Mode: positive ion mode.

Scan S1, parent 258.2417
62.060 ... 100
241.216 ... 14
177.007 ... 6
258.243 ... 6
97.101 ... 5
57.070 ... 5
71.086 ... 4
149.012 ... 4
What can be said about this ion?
Fragments are those of a N-acylethanolamine. Mass fits NAE 13:0, C15H31NO2, as [M+H]+. RT = 408 s.
Annotated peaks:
57.070: C4H9+
62.060: C2H8NO+
71.086: C5H11+
97.101: C7H13+
241.216: C15H29O2+ (NH3 lost)
258.243: C15H32NO2+ (precursor)

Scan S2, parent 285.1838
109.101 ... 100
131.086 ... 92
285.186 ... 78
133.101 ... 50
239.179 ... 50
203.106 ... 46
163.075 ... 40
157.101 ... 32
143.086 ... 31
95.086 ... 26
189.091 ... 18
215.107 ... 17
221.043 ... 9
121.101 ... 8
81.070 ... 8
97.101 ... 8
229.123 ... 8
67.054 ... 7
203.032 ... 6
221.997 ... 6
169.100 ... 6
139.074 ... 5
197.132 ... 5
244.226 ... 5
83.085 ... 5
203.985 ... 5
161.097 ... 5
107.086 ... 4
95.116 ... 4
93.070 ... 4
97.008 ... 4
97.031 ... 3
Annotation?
The ion is C19H25O2+. Estimated probability 1.00. RT = 351 s.
Annotated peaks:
67.054: C5H7+
81.070: C6H9+
83.085: C6H11+
95.086: C7H11+
97.101: C7H13+
107.086: C8H11+
109.101: C8H13+
121.101: C9H13+
131.086: C10H11+
133.101: C10H13+
143.086: C11H11+
157.101: C12H13+
163.075: C10H11O2+
169.100: C13H13+
189.091: C12H13O2+ (C7H12 lost)
197.132: C15H17+ (C4H8O2 lost)
203.106: C13H15O2+ (C6H10 lost)
215.107: C14H15O2+ (C5H10 lost)
229.123: C15H17O2+ (C4H8 lost)
239.179: C18H23+ (CH2O2 lost)
285.186: C19H25O2+ (precursor)

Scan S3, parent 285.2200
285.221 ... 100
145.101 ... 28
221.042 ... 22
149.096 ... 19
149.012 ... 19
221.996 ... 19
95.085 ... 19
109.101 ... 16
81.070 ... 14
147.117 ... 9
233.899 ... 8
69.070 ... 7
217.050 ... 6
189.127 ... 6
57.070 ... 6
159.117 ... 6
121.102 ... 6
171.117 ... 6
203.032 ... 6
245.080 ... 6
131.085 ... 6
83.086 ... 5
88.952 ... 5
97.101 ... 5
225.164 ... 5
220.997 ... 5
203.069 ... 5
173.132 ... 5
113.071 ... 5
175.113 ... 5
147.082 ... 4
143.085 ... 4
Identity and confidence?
The ion is C20H29O+. Estimated probability 0.98. RT = 377 s.
Ranked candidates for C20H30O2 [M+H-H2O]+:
Mibolerone, CC1CC2=CC(=O)CCC2C2CCC3(C)C(CCC3(C)O)C12: 26%
none of these: 74%
Annotated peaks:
57.070: C4H9+
69.070: C5H9+
81.070: C6H9+
83.086: C6H11+
95.085: C7H11+
97.101: C7H13+
109.101: C8H13+
121.102: C9H13+
131.085: C10H11+
143.085: C11H11+
145.101: C11H13+
147.117: C11H15+
149.096: C10H13O+
159.117: C12H15+
171.117: C13H15+
173.132: C13H17+
189.127: C13H17O+ (C7H12 lost)
225.164: C17H21+ (C3H8O lost)
285.221: C20H29O+ (precursor)

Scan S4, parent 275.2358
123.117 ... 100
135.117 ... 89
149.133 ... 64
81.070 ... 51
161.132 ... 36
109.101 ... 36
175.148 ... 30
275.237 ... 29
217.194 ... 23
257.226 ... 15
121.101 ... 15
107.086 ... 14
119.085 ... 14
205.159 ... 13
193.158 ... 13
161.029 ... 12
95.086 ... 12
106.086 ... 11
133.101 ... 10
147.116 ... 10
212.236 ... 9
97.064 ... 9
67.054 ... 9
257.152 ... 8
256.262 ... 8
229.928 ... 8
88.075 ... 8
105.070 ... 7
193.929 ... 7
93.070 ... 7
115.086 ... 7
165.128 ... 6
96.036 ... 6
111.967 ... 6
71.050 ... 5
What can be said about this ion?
The ion is C19H31O+. Estimated probability 1.00. RT = 403 s.
Annotated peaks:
67.054: C5H7+
81.070: C6H9+
93.070: C7H9+
95.086: C7H11+
97.064: C6H9O+
105.070: C8H9+
107.086: C8H11+
109.101: C8H13+
119.085: C9H11+
121.101: C9H13+
123.117: C9H15+
133.101: C10H13+
135.117: C10H15+
147.116: C11H15+
149.133: C11H17+
161.132: C12H17+
165.128: C11H17O+
175.148: C13H19+
193.158: C13H21O+ (C6H10 lost)
205.159: C14H21O+ (C5H10 lost)
217.194: C16H25+ (C3H6O lost)
257.226: C19H29+ (H2O lost)
275.237: C19H31O+ (precursor)

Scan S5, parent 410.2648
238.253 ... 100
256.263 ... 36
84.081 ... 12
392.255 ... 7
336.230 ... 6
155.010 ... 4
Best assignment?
[M+H]+ of LPE O-14:1, C19H40NO6P. Estimated probability 0.94. RT = 379 s.
Annotated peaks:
84.081: C5H10N+
155.010: C3H8O5P+
238.253: C16H32N+
256.263: C16H34NO+
336.230: C16H35NO4P+ (C3H6O2 lost)
392.255: C19H39NO5P+ (H2O lost)

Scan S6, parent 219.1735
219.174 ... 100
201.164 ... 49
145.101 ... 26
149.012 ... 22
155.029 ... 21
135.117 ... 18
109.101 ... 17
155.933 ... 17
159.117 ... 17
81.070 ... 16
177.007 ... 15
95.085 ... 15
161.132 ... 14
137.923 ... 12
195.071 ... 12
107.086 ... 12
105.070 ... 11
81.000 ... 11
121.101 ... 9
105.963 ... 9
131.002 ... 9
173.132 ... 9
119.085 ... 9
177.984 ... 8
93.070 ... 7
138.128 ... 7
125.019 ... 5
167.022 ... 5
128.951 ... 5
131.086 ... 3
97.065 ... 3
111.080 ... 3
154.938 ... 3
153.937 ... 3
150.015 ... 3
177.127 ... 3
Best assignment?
The ion is C15H23O+. Estimated probability 1.00. RT = 370 s.
Annotated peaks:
81.070: C6H9+
93.070: C7H9+
95.085: C7H11+
97.065: C6H9O+
105.070: C8H9+
107.086: C8H11+
109.101: C8H13+
111.080: C7H11O+
119.085: C9H11+
121.101: C9H13+ (C6H10O lost)
131.086: C10H11+ (C5H12O lost)
135.117: C10H15+ (C5H8O lost)
145.101: C11H13+ (C4H10O lost)
159.117: C12H15+ (C3H8O lost)
161.132: C12H17+ (C3H6O lost)
173.132: C13H17+ (C2H6O lost)
177.127: C12H17O+ (C3H6 lost)
201.164: C15H21+ (H2O lost)
219.174: C15H23O+ (precursor)

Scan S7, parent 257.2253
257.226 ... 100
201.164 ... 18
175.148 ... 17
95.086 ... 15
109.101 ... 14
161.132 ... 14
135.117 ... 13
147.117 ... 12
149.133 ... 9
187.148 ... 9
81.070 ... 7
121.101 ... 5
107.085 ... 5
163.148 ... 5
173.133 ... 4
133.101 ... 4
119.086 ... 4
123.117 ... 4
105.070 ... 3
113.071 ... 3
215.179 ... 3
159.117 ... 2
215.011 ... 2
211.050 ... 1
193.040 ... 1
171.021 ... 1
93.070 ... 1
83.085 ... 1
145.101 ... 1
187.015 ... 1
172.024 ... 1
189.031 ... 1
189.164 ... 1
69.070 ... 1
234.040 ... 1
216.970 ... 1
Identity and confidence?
The ion is C19H29+. Likely class: Steroids and steroid derivatives. Estimated probability 1.00. RT = 384 s.
Ranked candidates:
Androstane-3,17-diol, CC12CCC3C(CCC4CC(O)CCC43C)C1CCC2O as [M+H-2H2O]+: 17%
CC12CCCC1C1CC=C3CC(O)CCC3(C)C1CC2 as [M+H-H2O]+: 9%
CC12CCCC=C1CCC1C2CCC2(C)C(O)CCC12 as [M+H-H2O]+: 9%
none of these: 65%
Annotated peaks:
69.070: C5H9+
81.070: C6H9+
83.085: C6H11+
93.070: C7H9+
95.086: C7H11+
105.070: C8H9+
107.085: C8H11+
109.101: C8H13+
119.086: C9H11+
121.101: C9H13+
123.117: C9H15+
133.101: C10H13+
135.117: C10H15+
145.101: C11H13+
147.117: C11H15+
149.133: C11H17+
159.117: C12H15+ (C7H14 lost)
161.132: C12H17+ (C7H12 lost)
163.148: C12H19+ (C7H10 lost)
173.133: C13H17+ (C6H12 lost)
175.148: C13H19+ (C6H10 lost)
187.148: C14H19+ (C5H10 lost)
189.164: C14H21+ (C5H8 lost)
201.164: C15H21+ (C4H8 lost)
215.179: C16H23+ (C3H6 lost)
257.226: C19H29+ (precursor)

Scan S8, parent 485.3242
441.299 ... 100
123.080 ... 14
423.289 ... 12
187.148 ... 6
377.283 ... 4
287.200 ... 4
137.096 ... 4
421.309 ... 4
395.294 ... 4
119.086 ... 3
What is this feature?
The ion is C30H45O5+. Estimated probability 0.99. RT = 372 s.
Annotated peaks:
123.080: C8H11O+
187.148: C14H19+
287.200: C19H27O2+
377.283: C27H37O+
423.289: C28H39O3+ (C2H6O2 lost)
441.299: C28H41O4+ (C2H4O lost)

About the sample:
Species: Mandrillus sphinx
Mass spectrometer: Q Exactive
This injection: method: LC-MS/MS, Q Exactive, DDA; material: feces; extract: 50% methanol
Study: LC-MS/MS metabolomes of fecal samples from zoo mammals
